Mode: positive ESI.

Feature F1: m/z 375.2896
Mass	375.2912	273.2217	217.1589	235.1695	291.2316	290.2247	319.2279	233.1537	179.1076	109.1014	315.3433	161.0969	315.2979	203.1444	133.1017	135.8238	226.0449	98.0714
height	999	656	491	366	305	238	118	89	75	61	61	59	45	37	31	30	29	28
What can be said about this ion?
Fragment formulas: 319.2279 C20H31O3+, 291.2316 C19H31O2+, 273.2217 C19H29O+, 235.1695 C15H23O2+, 233.1537 C15H21O2+, 217.1589 C15H21O+. Best ion formula, uncertain: C24H39O3+. Retention time: 11.6 min.

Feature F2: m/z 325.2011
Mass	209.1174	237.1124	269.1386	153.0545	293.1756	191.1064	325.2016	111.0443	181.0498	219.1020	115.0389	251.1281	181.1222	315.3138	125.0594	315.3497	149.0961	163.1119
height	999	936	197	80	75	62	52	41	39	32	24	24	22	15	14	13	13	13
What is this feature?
Fragment formulas: 293.1756 C17H25O4+, 269.1386 C14H21O5+, 237.1124 C13H17O4+, 209.1174 C12H17O3+, 191.1064 C12H15O2+, 153.0545 C8H9O3+. Best ion formula, uncertain: C18H29O5+. Retention time: 11.6 min.

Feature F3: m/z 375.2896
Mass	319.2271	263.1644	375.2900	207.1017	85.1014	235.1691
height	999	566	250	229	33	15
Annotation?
Fragments: 319.2271 C20H31O3+, 263.1644 C16H23O3+, 207.1017 C12H15O3+. Composition C24H39O3+; not identified further. Retention time: 11.7 min.

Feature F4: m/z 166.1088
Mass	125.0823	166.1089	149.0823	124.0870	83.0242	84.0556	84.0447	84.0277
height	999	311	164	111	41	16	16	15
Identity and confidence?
Peaks explained: 149.0823 C7H9N4+, 125.0823 C5H9N4+, 124.0870 C6H10N3+. Composition C7H12N5+; not identified further. Retention time: 11.7 min.

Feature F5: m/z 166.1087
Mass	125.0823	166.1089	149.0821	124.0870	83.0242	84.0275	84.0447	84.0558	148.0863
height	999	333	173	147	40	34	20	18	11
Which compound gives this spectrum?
Peaks explained: 149.0821 C7H9N4+, 125.0823 C5H9N4+, 124.0870 C6H10N3+. Composition C7H12N5+; not identified further. Retention time: 11.8 min.

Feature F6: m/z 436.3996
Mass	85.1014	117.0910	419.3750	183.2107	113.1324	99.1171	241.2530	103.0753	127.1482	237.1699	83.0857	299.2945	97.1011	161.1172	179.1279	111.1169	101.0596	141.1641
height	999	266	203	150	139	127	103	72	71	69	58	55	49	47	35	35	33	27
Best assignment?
Main product ions: 183.2107 C13H27+, 117.0910 C6H13O2+, 113.1324 C8H17+, 85.1014 C6H13+. Ion C24H54NO5+, likely [M+NH4]+ of C24H50O5; structure open. Likely class: Organooxygen compounds. Retention time: 11.8 min.
Candidates for C24H50O5 [M+NH4]+, with the chance of each: CCCCCCCCCCCCCOCC(C)OCC(C)OCC(C)OCCO (in silico), p=7%; CCCCCCCCCCCCCOCC(C)OCC(C)OCCOCCOC (in silico), p=6%; something else, p=87%

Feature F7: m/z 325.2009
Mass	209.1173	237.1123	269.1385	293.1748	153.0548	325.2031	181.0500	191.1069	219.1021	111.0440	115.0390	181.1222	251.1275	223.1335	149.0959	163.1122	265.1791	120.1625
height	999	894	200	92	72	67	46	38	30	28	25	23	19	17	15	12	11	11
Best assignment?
Assigned ions: 293.1748 C17H25O4+, 269.1385 C14H21O5+, 237.1123 C13H17O4+, 209.1173 C12H17O3+. Best ion formula, uncertain: C18H29O5+. Retention time: 11.8 min.

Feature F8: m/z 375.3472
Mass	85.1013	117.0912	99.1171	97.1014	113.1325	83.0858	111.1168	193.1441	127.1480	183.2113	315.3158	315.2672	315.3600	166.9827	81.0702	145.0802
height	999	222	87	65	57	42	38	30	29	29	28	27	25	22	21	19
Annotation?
Main product ions: 117.0912 C6H13O2+, 99.1171 C7H15+, 97.1014 C7H13+, 85.1013 C6H13+. Composition C22H47O4+; not identified further. Retention time: 11.8 min.

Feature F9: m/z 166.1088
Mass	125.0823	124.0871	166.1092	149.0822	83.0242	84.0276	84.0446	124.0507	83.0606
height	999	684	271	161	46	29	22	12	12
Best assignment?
Main product ions: 149.0822 C7H9N4+, 125.0823 C5H9N4+, 124.0871 C6H10N3+. Composition C7H12N5+; not identified further. Retention time: 11.9 min.

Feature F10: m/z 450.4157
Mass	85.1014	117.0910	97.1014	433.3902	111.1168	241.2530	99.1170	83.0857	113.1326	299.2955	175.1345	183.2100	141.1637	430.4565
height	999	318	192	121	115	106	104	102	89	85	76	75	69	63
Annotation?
Fragments: 433.3902 C25H53O5+, 117.0910 C6H13O2+, 97.1014 C7H13+, 85.1014 C6H13+. Ion C25H56NO5+, likely [M+NH4]+ of C25H52O5; structure open. Likely class: Organooxygen compounds. Retention time: 12.0 min.
Candidates for C25H52O5 [M+NH4]+, with the chance of each: CCCCCCCCCCCCCOCC(C)OCC(C)OCC(C)OCC(C)O (in silico), p=17%; CC(C)CCCCCCCCCCOCC(C)OCC(C)OCC(C)OCC(C)O (in silico), p=3%; something else, p=80%

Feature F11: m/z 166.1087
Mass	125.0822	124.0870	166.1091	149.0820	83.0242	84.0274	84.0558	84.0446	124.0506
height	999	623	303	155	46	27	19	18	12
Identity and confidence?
Peaks explained: 149.0820 C7H9N4+, 125.0822 C5H9N4+, 124.0870 C6H10N3+. Composition C7H12N5+; not identified further. Retention time: 12.1 min.

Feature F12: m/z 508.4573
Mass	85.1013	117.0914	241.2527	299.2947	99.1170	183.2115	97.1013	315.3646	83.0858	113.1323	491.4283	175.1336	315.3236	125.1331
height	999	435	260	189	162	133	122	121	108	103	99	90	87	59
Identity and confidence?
Peaks explained: 241.2527 C16H33O+, 117.0914 C6H13O2+, 99.1170 C7H15+, 85.1013 C6H13+. Ion C28H62NO6+, likely [M+NH4]+ of C28H58O6; structure open. Likely class: Organooxygen compounds. Retention time: 12.3 min.
Candidates for C28H58O6 [M+NH4]+, with the chance of each: CCCCCCCCCCCCCOCC(C)OCC(C)OCC(C)OCC(C)OCC(C)O (in silico), p=17%; something else, p=83%

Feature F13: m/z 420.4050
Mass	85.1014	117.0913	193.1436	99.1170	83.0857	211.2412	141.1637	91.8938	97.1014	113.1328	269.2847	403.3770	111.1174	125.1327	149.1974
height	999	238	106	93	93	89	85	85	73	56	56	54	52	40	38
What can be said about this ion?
Assigned ions: 117.0913 C6H13O2+, 85.1014 C6H13+. Ion C24H54NO4+, likely [M+NH4]+ of C24H50O4; structure open. Retention time: 12.6 min.
Candidates for C24H50O4 [M+NH4]+, with the chance of each: CCCCCCCCCCCCCCCOCC(C)OCC(C)OCC(C)O (in silico), p=15%; 2-[2-(2-pentadecoxypropoxy)propoxy]propan-1-ol, CCCCCCCCCCCCCCCOC(C)COC(C)COC(C)CO, p=5%; something else, p=80%

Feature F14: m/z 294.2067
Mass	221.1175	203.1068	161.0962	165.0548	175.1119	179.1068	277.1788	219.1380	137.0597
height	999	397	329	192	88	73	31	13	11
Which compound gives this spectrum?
Fragments: 221.1175 C13H17O3+, 161.0962 C11H13O+. Composition C17H28NO3+; not identified further. Likely class: Benzene and substituted derivatives. Retention time: 13.0 min.

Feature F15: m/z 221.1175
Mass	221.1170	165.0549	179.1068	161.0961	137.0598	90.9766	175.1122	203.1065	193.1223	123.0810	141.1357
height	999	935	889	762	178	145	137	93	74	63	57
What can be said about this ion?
Fragment formulas: 179.1068 C11H15O2+, 165.0549 C9H9O3+, 161.0961 C11H13O+. Composition C13H17O3+; not identified further. Retention time: 13.1 min.

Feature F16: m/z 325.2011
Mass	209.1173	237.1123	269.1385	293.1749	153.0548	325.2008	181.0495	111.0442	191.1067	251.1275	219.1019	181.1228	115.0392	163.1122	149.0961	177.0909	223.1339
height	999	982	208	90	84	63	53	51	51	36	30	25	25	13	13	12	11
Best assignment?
Fragment formulas: 293.1749 C17H25O4+, 269.1385 C14H21O5+, 237.1123 C13H17O4+, 209.1173 C12H17O3+. Best ion formula, uncertain: C18H29O5+. Retention time: 13.1 min.

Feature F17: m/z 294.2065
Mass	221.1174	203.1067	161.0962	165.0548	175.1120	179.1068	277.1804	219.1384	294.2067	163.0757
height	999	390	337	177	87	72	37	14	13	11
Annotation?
Fragments: 221.1174 C13H17O3+, 179.1068 C11H15O2+, 175.1120 C12H15O+, 165.0548 C9H9O3+, 161.0962 C11H13O+. Composition C17H28NO3+; not identified further. Retention time: 13.1 min.

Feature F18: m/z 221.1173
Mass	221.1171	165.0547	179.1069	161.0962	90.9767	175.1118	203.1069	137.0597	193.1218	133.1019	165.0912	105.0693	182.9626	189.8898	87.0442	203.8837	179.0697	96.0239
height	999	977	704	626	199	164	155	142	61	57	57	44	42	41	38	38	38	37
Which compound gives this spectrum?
Assigned ions: 203.1069 C13H15O2+, 179.1069 C11H15O2+, 175.1118 C12H15O+, 165.0547 C9H9O3+, 161.0962 C11H13O+, 137.0597 C8H9O2+. Composition C13H17O3+; not identified further. Retention time: 13.2 min.

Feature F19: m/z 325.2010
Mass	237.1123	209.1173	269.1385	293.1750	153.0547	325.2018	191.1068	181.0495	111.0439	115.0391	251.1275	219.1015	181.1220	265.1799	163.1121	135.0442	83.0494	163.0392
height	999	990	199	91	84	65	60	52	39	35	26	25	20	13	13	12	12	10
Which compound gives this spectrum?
Peaks explained: 293.1750 C17H25O4+, 269.1385 C14H21O5+, 237.1123 C13H17O4+, 209.1173 C12H17O3+. Best ion formula, uncertain: C18H29O5+. Retention time: 13.2 min.

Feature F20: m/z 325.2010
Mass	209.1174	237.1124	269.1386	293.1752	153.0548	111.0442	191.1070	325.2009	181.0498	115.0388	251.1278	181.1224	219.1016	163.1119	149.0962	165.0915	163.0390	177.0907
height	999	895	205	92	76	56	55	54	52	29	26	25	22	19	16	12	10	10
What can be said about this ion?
Peaks explained: 293.1752 C17H25O4+, 269.1386 C14H21O5+, 237.1124 C13H17O4+, 209.1174 C12H17O3+, 153.0548 C8H9O3+, 111.0442 C6H7O2+. Best ion formula, uncertain: C18H29O5+. Retention time: 13.3 min.

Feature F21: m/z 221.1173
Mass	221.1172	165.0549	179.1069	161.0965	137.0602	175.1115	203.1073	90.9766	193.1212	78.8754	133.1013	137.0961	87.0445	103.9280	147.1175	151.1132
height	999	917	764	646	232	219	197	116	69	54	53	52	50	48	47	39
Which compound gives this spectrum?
Fragments: 179.1069 C11H15O2+, 165.0549 C9H9O3+, 161.0965 C11H13O+, 137.0602 C8H9O2+. Composition C13H17O3+; not identified further. Retention time: 13.3 min.

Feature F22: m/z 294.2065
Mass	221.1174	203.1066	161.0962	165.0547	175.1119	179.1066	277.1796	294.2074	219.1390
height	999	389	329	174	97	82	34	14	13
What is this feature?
Assigned ions: 221.1174 C13H17O3+, 175.1119 C12H15O+, 165.0547 C9H9O3+, 161.0962 C11H13O+. Composition C17H28NO3+; not identified further. Likely class: Benzene and substituted derivatives. Retention time: 13.3 min.

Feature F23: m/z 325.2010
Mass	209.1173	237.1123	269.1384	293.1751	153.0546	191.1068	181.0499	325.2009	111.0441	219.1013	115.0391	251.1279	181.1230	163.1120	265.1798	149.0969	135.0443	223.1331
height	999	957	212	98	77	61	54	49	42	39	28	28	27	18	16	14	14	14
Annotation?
Main product ions: 269.1384 C14H21O5+, 237.1123 C13H17O4+, 209.1173 C12H17O3+. Best ion formula, uncertain: C18H29O5+. Retention time: 13.4 min.

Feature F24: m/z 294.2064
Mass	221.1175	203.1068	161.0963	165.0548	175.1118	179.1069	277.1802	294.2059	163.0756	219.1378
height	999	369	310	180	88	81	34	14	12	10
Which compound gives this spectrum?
Fragments: 221.1175 C13H17O3+, 161.0963 C11H13O+. Composition C17H28NO3+; not identified further. Likely class: Benzene and substituted derivatives. Retention time: 13.4 min.

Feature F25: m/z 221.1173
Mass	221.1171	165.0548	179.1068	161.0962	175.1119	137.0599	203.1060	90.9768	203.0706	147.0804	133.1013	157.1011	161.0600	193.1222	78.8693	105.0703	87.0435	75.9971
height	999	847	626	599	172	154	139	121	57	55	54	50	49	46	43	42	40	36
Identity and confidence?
Peaks explained: 203.1060 C13H15O2+, 179.1068 C11H15O2+, 175.1119 C12H15O+, 165.0548 C9H9O3+, 161.0962 C11H13O+, 137.0599 C8H9O2+. Composition C13H17O3+; not identified further. Retention time: 13.4 min.

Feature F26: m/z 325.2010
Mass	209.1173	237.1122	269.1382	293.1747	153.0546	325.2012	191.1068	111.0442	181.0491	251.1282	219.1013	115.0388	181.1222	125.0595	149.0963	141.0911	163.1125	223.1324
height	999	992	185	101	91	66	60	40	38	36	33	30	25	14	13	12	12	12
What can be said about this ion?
Assigned ions: 237.1122 C13H17O4+, 209.1173 C12H17O3+. Best ion formula, uncertain: C18H29O5+. Retention time: 13.5 min.

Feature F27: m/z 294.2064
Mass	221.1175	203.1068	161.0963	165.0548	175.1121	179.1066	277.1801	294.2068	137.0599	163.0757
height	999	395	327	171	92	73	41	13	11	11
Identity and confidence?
Fragment formulas: 221.1175 C13H17O3+, 175.1121 C12H15O+, 165.0548 C9H9O3+, 161.0963 C11H13O+. Composition C17H28NO3+; not identified further. Likely class: Benzene and substituted derivatives. Retention time: 13.5 min.

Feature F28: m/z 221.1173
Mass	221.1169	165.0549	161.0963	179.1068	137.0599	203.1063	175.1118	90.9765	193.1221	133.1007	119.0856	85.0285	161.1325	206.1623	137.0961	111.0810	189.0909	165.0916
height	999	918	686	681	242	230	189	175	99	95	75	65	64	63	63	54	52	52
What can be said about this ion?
Fragments: 203.1063 C13H15O2+, 179.1068 C11H15O2+, 175.1118 C12H15O+, 165.0549 C9H9O3+, 161.0963 C11H13O+, 137.0599 C8H9O2+. Composition C13H17O3+; not identified further. Retention time: 13.5 min.

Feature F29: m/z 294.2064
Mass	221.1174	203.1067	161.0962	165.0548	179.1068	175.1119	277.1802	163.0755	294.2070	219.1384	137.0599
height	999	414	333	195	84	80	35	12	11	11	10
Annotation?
Fragment formulas: 221.1174 C13H17O3+, 165.0548 C9H9O3+, 161.0962 C11H13O+. Composition C17H28NO3+; not identified further. Retention time: 13.6 min.

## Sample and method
Source given for the study: Ocean Environmental Samples
Mass spectrometer: Q Exactive
Method: Q Exactive LC-MS
Project: 220420 PlumesBlooms EnvMetabOrbi
MassIVE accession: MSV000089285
